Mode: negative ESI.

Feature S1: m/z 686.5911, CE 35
112.900:5 112.985:5 114.056:5[C5H8NO2-] 326.136:5 357.414:5 372.310:31[C21H42NO4-] 400.342:19[C23H46NO4-] 462.284:8 507.320:6 508.324:36 513.169:6 640.420:25 640.585:100[C39H78NO5- (CH2O2 lost)]
-> The ion is C40H80NO7-. Likely class: Sphingolipids. (p = 0.96). RT 8.6 min.

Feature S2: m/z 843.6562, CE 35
168.042:16[C4H11NO4P-] 783.634:100[C45H88N2O6P- (C2H4O2 lost)] 797.559:2
-> Fragments are those of a sphingomyelin. Mass fits SM 41:2;O2, C46H91N2O6P, as [M+HCOO]-. Sum composition; the individual chains are not resolved. RT 8.6 min.

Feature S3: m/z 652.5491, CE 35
104.896:3 140.105:3 156.142:3 162.213:3 233.191:4 309.314:14[C21H41O-] 354.336:10[C22H44NO2-] 355.321:6[C22H43O3-] 380.352:4[C24H46NO2-] 576.533:17[C37H70NO3- (C2H4O3 lost)] 606.545:100[C38H72NO4- (CH2O2 lost)] 622.041:3
-> The ion is C39H74NO6-. (p = 1.00). RT 8.6 min.

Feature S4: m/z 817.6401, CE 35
104.849:3 109.084:3 113.070:3 137.841:4 168.042:10[C4H11NO4P-] 216.839:4 229.740:4 237.208:4 243.105:4 426.657:4 459.727:5 549.375:4 686.557:5 757.619:100[C43H86N2O6P- (C2H4O2 lost)]
-> sphingomyelin; SM 39:1;O2; C44H89N2O6P; [M+HCOO]-. RT 8.7 min.

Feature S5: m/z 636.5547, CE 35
223.246:4 224.832:4 265.252:5[C18H33O-] 289.253:6[C20H33O-] 308.294:21[C20H38NO-] 334.310:6[C22H40NO-] 560.539:6[C37H70NO2- (C2H4O3 lost)] 584.134:4 590.549:100[C38H72NO3- (CH2O2 lost)]
-> The ion is C39H74NO5-. Likely class: Sphingolipids. (p = 0.98). RT 8.7 min.

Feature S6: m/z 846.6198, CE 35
94.005:3 98.890:3 101.933:4 106.055:3 232.128:6 283.263:40[C18H35O2-] 295.262:63[C19H35O2-] 313.071:6 324.040:6 475.799:7 495.465:6 508.338:7[C25H51NO7P-] 556.770:6 638.606:32[C40H80NO4-] 786.598:100[C44H85NO8P- (C2H4O2 lost)] 800.659:37 846.615:7[precursor]
-> Head-group and chain ions give phosphatidylcholine: PC 18:0_19:1, C45H88NO8P, [M+HCOO]-. RT 8.8 min.

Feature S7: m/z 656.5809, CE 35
106.147:4 278.814:5 310.310:6[C20H40NO-] 354.336:6[C22H44NO2-] 610.576:100[C38H76NO4- (CH2O2 lost)]
-> The ion is C39H78NO6-. (p = 0.91). RT 8.9 min.

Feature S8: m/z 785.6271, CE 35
401.303:3 426.516:2 667.600:6[C45H79O3- (C4H6O4 lost)] 739.621:100[C48H83O5- (CH2O2 lost)]
-> The ion is C49H85O7-. (p = 0.99). RT 8.9 min.

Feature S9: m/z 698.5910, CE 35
253.216:4 265.216:3 309.315:14[C21H41O-] 337.310:2 355.320:14[C22H43O3-] 398.362:8[C24H48NO3-] 410.362:6[C25H48NO3-] 652.585:100[C40H78NO5- (CH2O2 lost)]
-> The ion is C41H80NO7-. Likely class: Sphingolipids. (p = 1.00). RT 9.0 min.

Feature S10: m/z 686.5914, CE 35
109.948:3 255.231:4[C16H31O2-] 267.231:4[C17H31O2-] 287.154:3 295.298:10[C20H39O-] 324.356:3 341.304:6[C21H41O3-] 418.131:3 453.244:3 480.294:4 506.319:7 507.318:4 508.322:20 640.420:19 640.585:100[C39H78NO5- (CH2O2 lost)]
-> The ion is C40H80NO7-. Likely class: Sphingolipids. (p = 0.99). RT 9.0 min.

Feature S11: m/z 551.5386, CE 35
111.899:2 124.992:2 199.169:3 227.201:8[C14H27O2-] 237.220:2 253.895:2 255.232:36[C16H31O2-] 265.253:2 269.013:2 269.247:5[C17H33O2-] 283.263:66[C18H35O2-] 484.506:2 551.539:100[precursor]
-> C36H71O3-; most likely C36H72O3 as [M-H]-. No structure assigned. (p = 0.94). RT 9.1 min.

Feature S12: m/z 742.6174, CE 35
92.101:2 104.866:3 118.050:10[C4H8NO3-] 127.910:3 130.050:5[C5H8NO3-] 184.904:5 209.754:4 372.273:20[C20H38NO5-] 657.208:6 681.450:5 696.611:100[C42H82NO6- (CH2O2 lost)]
-> The ion is C43H84NO8-. Likely class: Sphingolipids. (p = 0.98). RT 9.1 min.

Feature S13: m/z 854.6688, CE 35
101.024:3 124.922:2 128.948:2 174.982:4 198.850:3 377.154:4 390.372:7[C26H48NO-] 441.295:4 509.958:4 614.486:4 646.612:18[C42H80NO3-] 808.664:100[C48H90NO8- (CH2O2 lost)] 816.918:4
-> The ion is C49H92NO10-. (p = 1.00). RT 9.2 min.

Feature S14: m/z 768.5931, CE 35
97.933:3 112.985:100[C2H2NaO4-] 113.925:4 121.918:4 128.081:5 153.201:5 156.881:5 268.871:6
-> The ion is C42H83NNaO9-. Another ion of the same compound would help confirm this. (p = 0.97). RT 9.3 min.

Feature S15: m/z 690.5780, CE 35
255.232:3 267.232:2 309.315:12[C21H41O-] 354.336:2 355.320:8[C22H43O3-] 388.357:4 390.372:5 398.362:5[C24H48NO3-] 410.362:5 644.596:27 654.601:100[C40H80NO5- (HCl lost)] 690.578:57[precursor]
-> C40H81ClNO5-; most likely C40H81NO5 as [M+Cl]-. No structure assigned. (p = 0.96). RT 9.3 min.

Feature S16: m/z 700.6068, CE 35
255.233:5[C16H31O2-] 267.233:3 309.317:15[C21H41O-] 337.312:2 354.339:3 355.323:14[C22H43O3-] 398.365:7[C24H48NO3-] 410.365:6[C25H48NO3-] 654.542:2 654.606:100[C40H80NO5- (CH2O2 lost)]
-> C41H82NO7-; most likely C40H81NO5 as [M+HCOO]-. No structure assigned. Likely class: Sphingolipids. (p = 0.98). RT 9.3 min.

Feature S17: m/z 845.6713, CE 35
168.042:13[C4H11NO4P-] 785.650:100[C45H90N2O6P- (C2H4O2 lost)] 845.669:2[precursor]
-> Lipid SM 41:1;O2 (C46H93N2O6P, [M+HCOO]-); chains and positions are not fixed. (p = 0.98). RT 9.4 min.

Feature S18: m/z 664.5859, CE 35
94.994:3 104.921:3 268.000:3 299.352:2 321.314:4[C22H41O-] 322.735:3 364.356:20[C24H46NO-] 448.769:3 457.057:3 570.556:4 588.568:3 618.580:100[C40H76NO3- (CH2O2 lost)]
-> The ion is C41H78NO5-. (p = 1.00). RT 9.4 min.

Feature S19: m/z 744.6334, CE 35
118.050:8[C4H8NO3-] 130.050:7[C5H8NO3-] 255.231:3 267.231:7[C17H31O2-] 338.268:2 374.289:32[C20H40NO5-] 698.627:100[C42H84NO6- (CH2O2 lost)]
-> The ion is C43H86NO8-. Likely class: Sphingolipids. (p = 0.99). RT 9.4 min.

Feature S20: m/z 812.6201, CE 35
112.985:100[C2H2NaO4-] 127.110:3 147.110:3 204.896:4 257.003:4 259.006:4 374.290:8[C20H40NO5-] 532.702:4 555.938:4 576.622:5 638.687:4 698.628:34[C42H84NO6- (C2H3NaO4 lost)] 729.016:4
-> The ion is C44H87NNaO10-. Another ion of the same compound would help confirm this. (p = 0.95). RT 9.4 min.

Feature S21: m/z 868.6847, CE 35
101.024:6[C4H5O3-] 122.993:6[C2H3O6-] 145.029:9[C9H5O2-] 243.290:9 319.850:9 660.622:10 753.118:9 822.587:37 822.680:100[C49H92NO8- (CH2O2 lost)]
-> The ion is C50H94NO10-. (p = 0.96). RT 9.5 min.

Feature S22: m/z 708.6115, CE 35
83.888:3 104.901:3 112.985:3 144.039:2 164.927:3 168.929:3 277.891:2 291.296:2 335.330:7[C23H43O-] 381.336:5[C24H45O3-] 382.372:3 406.366:6[C26H48NO2-] 422.362:4 470.815:2 585.250:2 614.586:7[C41H76NO2- (C2H6O4 lost)] 644.594:3 650.484:3 662.606:100[C42H80NO4- (CH2O2 lost)]
-> The ion is C43H82NO6-. Likely class: Sphingolipids. (p = 0.99). RT 9.5 min.

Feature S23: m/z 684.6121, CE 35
112.985:3 255.231:3 267.231:10[C17H31O2-] 338.340:6[C22H44NO-] 339.325:10[C22H43O2-] 364.356:4 380.351:7[C24H46NO2-] 382.367:15[C24H48NO2-] 394.366:13[C25H48NO2-] 505.318:6 506.320:20 602.583:4[C40H76NO2- (CH6O4 lost)] 638.416:11 638.606:100[C40H80NO4- (CH2O2 lost)]
-> The ion is C41H82NO6-. Likely class: Sphingolipids. (p = 1.00). RT 9.6 min.

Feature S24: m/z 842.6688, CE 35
101.024:5[C4H5O3-] 101.094:5 104.903:4 111.003:4 112.065:5 116.033:5 132.151:5 136.827:5 145.855:6 162.174:7 165.021:6 190.100:7 238.237:8 243.907:8 417.334:8[C27H45O3-] 422.225:8 581.904:7 634.611:21[C41H80NO3-] 706.496:16 778.545:16 796.560:54 796.664:100[C47H90NO8- (CH2O2 lost)]
-> The ion is C48H92NO10-. (p = 0.99). RT 9.6 min.

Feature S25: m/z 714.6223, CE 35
255.234:4 267.234:3 323.333:15[C22H43O-] 369.338:10 412.381:6[C25H50NO3-] 424.380:4[C26H50NO3-] 668.523:2 668.622:100[C41H82NO5- (CH2O2 lost)]
-> C42H84NO7-; most likely C41H83NO5 as [M+HCOO]-. No structure assigned. Likely class: Sphingolipids. (p = 0.97). RT 9.6 min.

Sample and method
Sample origin: Homo sapiens
Mass spectrometer: Obitrap ID-X Tribrid
Study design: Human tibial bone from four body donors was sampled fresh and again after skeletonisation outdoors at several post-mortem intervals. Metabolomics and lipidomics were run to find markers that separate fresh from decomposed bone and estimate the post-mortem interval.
This injection: clinical group: deceased body donor; decomposition stage: Skeletonised; material: tibial bone; time: 219 days post-mortem; method: HILIC, negative ESI, metabolomics
Project: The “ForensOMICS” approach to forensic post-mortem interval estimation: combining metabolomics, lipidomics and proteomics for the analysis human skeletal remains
